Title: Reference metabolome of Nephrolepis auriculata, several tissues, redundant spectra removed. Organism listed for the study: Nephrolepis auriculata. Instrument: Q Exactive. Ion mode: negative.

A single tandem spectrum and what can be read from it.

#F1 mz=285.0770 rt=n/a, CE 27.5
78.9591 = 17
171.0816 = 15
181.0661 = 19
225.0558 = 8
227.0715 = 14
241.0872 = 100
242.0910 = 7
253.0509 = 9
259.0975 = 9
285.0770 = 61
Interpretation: Likely formula C16H14O5 ([M-H]-, ion C16H13O5-). Confidence 0.95.
Fragment ions: 171.0816 C12H11O- | 181.0661 C13H9O- | 225.0558 C14H9O3- (loss of C2H4O2) | 227.0715 C14H11O3- (loss of C2H2O2) | 241.0872 C15H13O3- (loss of CO2) | 253.0509 C15H9O4- (loss of CH4O) | 285.0770 C16H13O5- (precursor)
Possible structures for C16H14O5 [M-H]- (probability): COC(=O)C(C)=C1OC(=O)C(C=Cc2ccccc2)=C1O (7%) | COC(=O)C=C(C)c1ccc(-c2ccc(C(=O)O)cc2)o1 (4%) | other (89%)
